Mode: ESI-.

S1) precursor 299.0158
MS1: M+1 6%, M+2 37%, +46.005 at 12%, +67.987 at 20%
59.0128 = 33% C2H3O2-
76.0764 = 19%
78.9576 = 19%
88.9458 = 18%
92.9947 = 27% C3F3-
93.0141 = 25%
94.9934 = 20%
111.0037 = 71%
116.9944 = 28% C5F3-
120.9894 = 36% C4F3O-
126.9986 = 46%
128.9948 = 25%
131.0104 = 50% C6H2F3-
144.9897 = 19%
147.0053 = 40% C6H2F3O-
151.0170 = 75%
154.9941 = 82%
171.0051 = 18% C3H2F7-
171.0233 = 48% C6H4F5-
175.0004 = 84% C4H3F4O3-
176.9939 = 26%
178.9926 = 22%
194.9882 = 49%
195.0071 = 85%
197.0029 = 60%
214.9928 = 45%
215.0132 = 66%
235.0200 = 35% C7H5F6O2-
239.0560 = 21%
299.0164 = 100% precursor
Annotation?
The ion is C8H6F7O4-. Confidence 0.99. Elutes at 5.4 min. Collision energy 40.

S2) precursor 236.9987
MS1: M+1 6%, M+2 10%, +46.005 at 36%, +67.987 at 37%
63.9285 = 3%
66.9976 = 7% C4F-
68.9942 = 7% CF3-
87.9241 = 4%
92.9950 = 6% C3F3-
102.9477 = 4%
103.9189 = 13%
104.9195 = 7%
104.9946 = 36% C4F3-
113.0235 = 5%
120.9892 = 5% C4F3O-
125.0013 = 10%
128.9955 = 13%
130.1341 = 4%
132.9896 = 76% C5F3O-
141.0367 = 4%
151.0002 = 5% C5H2F3O2-
152.9958 = 100% C5HF4O-
166.8432 = 5%
173.0024 = 51% C5H2F5O-
176.9968 = 8% C4H2F5O2-
179.2308 = 4%
188.9958 = 7% C5H2F5O2-
197.0040 = 8%
216.9909 = 13% C6H2F5O3-
217.0114 = 7%
236.9996 = 36% precursor
Which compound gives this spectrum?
The ion is C6H3F6O3-. Confidence 0.98. Elutes at 5.4 min. Collision energy 40.

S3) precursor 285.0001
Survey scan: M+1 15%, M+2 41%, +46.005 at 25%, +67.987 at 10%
94.9927 = 37%
116.9946 = 58% C5F3-
137.0009 = 48%
157.0063 = 56% C5H2F5-
160.9853 = 56% C3HF4O3-
180.9900 = 100%
181.8974 = 36%
183.9114 = 99%
200.9962 = 44% C6H2F5O2-
201.0642 = 46%
239.9019 = 41%
242.0619 = 34%
284.9992 = 65% precursor
Which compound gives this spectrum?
The ion is C7H4F7O4-. Confidence 0.98. Elutes at 5.1 min. Collision energy 40.

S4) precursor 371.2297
78.9580 = 9%
88.0392 = 9% C3H6NO2-
115.0864 = 22% C5H11N2O-
116.0704 = 39% C5H10NO2-
127.0514 = 4% C5H7N2O2-
129.1023 = 10% C6H13N2O-
130.0864 = 7% C6H12NO2-
147.9037 = 4%
152.9955 = 4%
155.0815 = 5% C7H11N2O2-
171.1491 = 11% C9H19N2O-
220.0574 = 20%
225.1620 = 5%
227.2325 = 3%
228.1708 = 7% C11H22N3O2-
235.9262 = 4%
283.0825 = 4%
371.2286 = 100% precursor
Annotation?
Likely formula C17H32N4O5 ([M-H]-, ion C17H31N4O5-). Likely class: Polypeptides. Confidence 0.96. Elutes at 5.4 min. Collision energy 40.
Chance of each structure for C17H32N4O5 [M-H]-: CC(C)C(N)C(=O)NCC(=O)NC(C(=O)NC(C(=O)O)C(C)C)C(C)C (in silico), p=11%; something else, p=89%

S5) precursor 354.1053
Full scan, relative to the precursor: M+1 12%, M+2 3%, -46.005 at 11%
106.0270 = 8%
133.0142 = 9%
135.0665 = 13%
135.9487 = 3%
149.0332 = 15%
150.0414 = 6%
178.0724 = 100% C7H8N5O-
204.0515 = 6%
222.0622 = 6% C8H8N5O3-
286.0556 = 3%
310.1166 = 10% C12H16N5O5-
354.1050 = 75% precursor
Identity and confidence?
The ion is C13H16N5O7-. Likely class: Purine nucleosides. Confidence 1.00. Elutes at 5.2 min. Collision energy 40.

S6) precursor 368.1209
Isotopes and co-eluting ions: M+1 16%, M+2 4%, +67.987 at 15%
78.9579 = 4%
106.0275 = 3%
133.0510 = 4%
149.0331 = 12%
176.0567 = 32%
189.0288 = 2%
192.0886 = 4% C8H10N5O-
204.0519 = 100%
205.0557 = 2%
236.0791 = 8%
308.1013 = 2%
336.0955 = 7% C13H14N5O6-
368.1204 = 43% precursor
Annotation?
Likely formula C14H19N5O7 ([M-H]-, ion C14H18N5O7-). Likely class: Purine nucleosides. Confidence 0.98. Elutes at 5.3 min. Collision energy 40.
Chance of each structure for C14H19N5O7 [M-H]-: N2-(1-Methoxycarbonylethyl)guanosine, COC(=O)C(C)Nc1nc2c(ncn2C2OC(CO)C(O)C2O)c(=O)[nH]1, p=46%; something else, p=54%

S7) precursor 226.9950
92.9946 = 42% C3F3-
94.9925 = 7%
102.9873 = 9%
102.9991 = 7% C4HF2O-
111.0054 = 7% C3H2F3O-
114.9871 = 10%
130.9830 = 41%
130.9923 = 7% C3F5-
135.0047 = 9%
137.0010 = 12% C5HF4-
138.0958 = 7%
142.9917 = 48% C4F5-
158.9776 = 45%
162.9978 = 100% C4HF6-
180.9907 = 19%
199.0020 = 8%
206.9887 = 9% C5HF6O2-
215.0751 = 7%
226.9950 = 45% precursor
Identity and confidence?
The ion is C5H2F7O2-. Confidence 0.96. Elutes at 5.2 min. Collision energy 40.

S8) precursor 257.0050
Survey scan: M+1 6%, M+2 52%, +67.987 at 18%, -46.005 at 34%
53.9364 = 16%
78.9989 = 19%
90.9988 = 26%
92.9947 = 49% C3F3-
104.9941 = 37% C4F3-
125.0018 = 26%
128.9968 = 25%
132.9894 = 24% C5F3O-
152.9960 = 62% C5HF4O-
173.0028 = 51% C5H2F5O-
182.9538 = 28%
183.9126 = 35%
193.0093 = 45% C5H3F6O-
210.9493 = 52%
213.0164 = 23% C5H4F7O-
236.9987 = 20% C6H3F6O3-
257.0067 = 100% precursor
Annotation?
The ion is C6H4F7O3-. Confidence 0.90. Elutes at 5.2 min. Collision energy 40.

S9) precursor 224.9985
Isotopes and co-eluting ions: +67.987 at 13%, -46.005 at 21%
68.9944 = 25% CF3-
70.9925 = 16% C3FO-
89.0230 = 13%
90.9987 = 17% C3HF2O-
92.9945 = 54% C3F3-
111.0051 = 42% C3H2F3O-
120.9897 = 19% C4F3O-
130.9913 = 24% C3F5-
137.0219 = 15%
140.9962 = 30% C4HF4O-
141.9118 = 14%
142.9912 = 31% C4F5-
156.9909 = 19% C4HF4O2-
157.0096 = 12%
161.0028 = 20% C4H2F5O-
181.0102 = 14%
204.9920 = 30% C5H2F5O3-
224.9973 = 100% precursor
Which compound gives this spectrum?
The ion is C5H3F6O3-. Confidence 0.94. Elutes at 5.2 min. Collision energy 40.

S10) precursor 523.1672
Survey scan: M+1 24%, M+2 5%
78.9579 = 4%
82.0283 = 2%
84.0443 = 3%
100.0028 = 3%
102.0548 = 16% C4H8NO2-
118.0496 = 3%
127.0501 = 3%
128.0341 = 100% C5H6NO3-
134.0461 = 3%
136.0391 = 11% C7H6NO2-
144.0290 = 2%
146.0447 = 25% C5H8NO4-
169.0970 = 2%
195.0765 = 3%
213.0884 = 2%
239.0667 = 4% C10H11N2O5-
247.0722 = 4%
257.0776 = 7% C10H13N2O6-
275.0883 = 8% C10H15N2O7-
376.1146 = 2%
394.1246 = 4% C17H20N3O8-
505.1577 = 9% C22H25N4O10-
523.1678 = 49% precursor
What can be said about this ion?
Likely formula C22H28N4O11 ([M-H]-, ion C22H27N4O11-). Confidence 0.92. Elutes at 5.0 min. Collision energy 40.
Chance of each structure for C22H28N4O11 [M-H]-: Nc1ccc(C(=O)NC(CCC(=O)NC(CCC(=O)NC(CCC(=O)O)C(=O)O)C(=O)O)C(=O)O)cc1, p=49%; Nc1ccc(C(=O)NC(CCC(=O)O)C(=O)NC(CCC(=O)O)C(=O)NC(CCC(=O)O)C(=O)O)cc1, p=3%; something else, p=48%

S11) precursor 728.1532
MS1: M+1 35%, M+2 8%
78.9578 = 100% O3P-
96.9684 = 11% H2O4P-
134.0460 = 9%
158.9244 = 12%
163.0149 = 3%
191.0107 = 2%
208.0369 = 3%
272.9565 = 4%
339.0787 = 7%
346.0562 = 6%
381.0887 = 9%
408.0107 = 4%
461.0555 = 4%
728.1536 = 35% precursor
Best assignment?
Likely formula C23H37N7O14P2S ([M-H]-, ion C23H36N7O14P2S-). Likely class: Fatty Acyls. Confidence 0.97. Elutes at 5.3 min. Collision energy 40.
Chance of each structure for C23H37N7O14P2S [M-H]-: 3'-dephospho-acetyl-coenzyme A, CC(=O)SCCNC(=O)CCNC(=O)C(O)C(C)(C)COP(=O)(O)OP(=O)(O)OCC1OC(n2cnc3c(N)ncnc32)C(O)C1O, p=43%; something else, p=57%

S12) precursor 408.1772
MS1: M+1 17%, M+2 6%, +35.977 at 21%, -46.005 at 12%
78.9577 = 28%
98.0234 = 14% C4H4NO2-
113.0337 = 14%
119.0491 = 76% C8H7O-
130.0866 = 9% C6H12NO2-
153.9110 = 10%
163.0384 = 17% C9H7O3-
165.1027 = 12% C9H13N2O-
166.0864 = 27% C9H12NO2-
180.0655 = 38% C9H10NO3-
222.9695 = 9%
222.9917 = 31%
293.1521 = 10%
353.9207 = 9%
373.1402 = 100% C19H21N2O6-
374.1440 = 11%
390.1673 = 78% C19H24N3O6-
408.1725 = 53% precursor
What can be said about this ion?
The ion is C19H26N3O7-. Likely class: Polypeptides. Confidence 1.00. Elutes at 5.4 min. Collision energy 40.

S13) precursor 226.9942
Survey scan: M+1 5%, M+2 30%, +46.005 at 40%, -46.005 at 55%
92.9943 = 45% C3F3-
102.9875 = 9%
114.9872 = 7%
130.9820 = 35%
135.0055 = 7%
137.0007 = 13% C5HF4-
142.9914 = 58% C4F5-
158.9778 = 32%
162.9978 = 100% C4HF6-
169.0094 = 7%
180.9909 = 14%
183.0077 = 8%
186.9840 = 7%
199.0018 = 8%
206.9870 = 8% C5HF6O2-
215.8777 = 7%
226.9959 = 43% precursor
What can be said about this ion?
The ion is C5H2F7O2-. Confidence 0.96. Elutes at 5.2 min. Collision energy 40.

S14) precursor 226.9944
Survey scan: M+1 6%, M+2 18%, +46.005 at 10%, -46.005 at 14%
92.9945 = 53% C3F3-
94.9930 = 3%
111.0039 = 2%
114.9991 = 3%
130.9822 = 7%
142.9914 = 100% C4F5-
158.9768 = 7%
159.0049 = 3%
162.9978 = 74% C4HF6-
165.0169 = 2%
178.9934 = 2%
183.0064 = 3%
186.9999 = 2%
206.9869 = 5% C5HF6O2-
207.0072 = 4%
217.8901 = 10%
217.9171 = 8%
226.9952 = 30% precursor
Which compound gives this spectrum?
The ion is C5H2F7O2-. Confidence 0.99. Elutes at 5.4 min. Collision energy 40.

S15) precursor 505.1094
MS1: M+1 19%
78.9578 = 100% O3P-
96.9685 = 24% H2O4P-
134.0459 = 11%
140.8989 = 3%
145.8516 = 3%
211.0007 = 6%
305.9886 = 4%
346.0554 = 37%
372.0351 = 10% C11H11N5O8P-
505.1111 = 17% precursor
Identity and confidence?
Likely formula C16H23N6O11P ([M-H]-, ion C16H22N6O11P-). Likely class: Purine nucleotides. Confidence 0.91. Elutes at 5.2 min. Collision energy 40.
Chance of each structure for C16H23N6O11P [M-H]-: COC(=O)C(NC(=O)Nc1ncnc2c1ncn2C1OC(COP(=O)(O)O)C(O)C1O)C(C)O (in silico), p=15%; something else, p=85%

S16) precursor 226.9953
92.0252 = 10%
92.9946 = 32% C3F3-
102.9877 = 12%
114.9871 = 11%
130.9826 = 52%
137.0016 = 17%
142.9915 = 45% C4F5-
158.9773 = 64%
162.9981 = 100% C4HF6-
180.9910 = 42%
185.8043 = 10%
206.9889 = 19% C5HF6O2-
224.8057 = 20%
226.9960 = 56% precursor
What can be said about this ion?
The ion is C5H2F7O2-. Confidence 0.96. Elutes at 5.2 min. Collision energy 40.

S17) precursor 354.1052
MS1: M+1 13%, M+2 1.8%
106.0272 = 7%
133.0143 = 11%
135.0664 = 13%
149.0331 = 14%
150.0410 = 10%
178.0726 = 100% C7H8N5O-
179.0759 = 3%
204.0520 = 2%
222.0627 = 4%
282.0837 = 5% C10H12N5O5-
310.1154 = 12% C12H16N5O5-
354.1052 = 77% precursor
Best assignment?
Likely formula C13H17N5O7 ([M-H]-, ion C13H16N5O7-). Likely class: Purine nucleosides. Confidence 1.00. Elutes at 5.1 min. Collision energy 40.
Chance of each structure for C13H17N5O7 [M-H]-: CC(Nc1nc(O)c2ncn(C3OC(CO)C(O)C3O)c2n1)C(=O)O, p=17%; CC(C(=O)O)C12N=CN(C3OC(CO)C(O)C3O)C1=NC(=N)NC2=O, p=3%; something else, p=80%

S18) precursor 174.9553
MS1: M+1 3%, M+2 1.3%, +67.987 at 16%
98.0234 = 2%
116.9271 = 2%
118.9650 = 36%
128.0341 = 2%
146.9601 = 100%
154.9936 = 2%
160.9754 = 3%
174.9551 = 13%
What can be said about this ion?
Not annotated. Elutes at 5.3 min. Collision energy 40.

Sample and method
Sample origin: Edwardsiella tarda
Instrument: Agilent 6470A
Sample metadata: time: 5 h; treatment: exogenous L-arginine; strain: ATCC 15947; medium: M9 minimal medium; material: Bacterial cells; sample source: Wild-type
Study: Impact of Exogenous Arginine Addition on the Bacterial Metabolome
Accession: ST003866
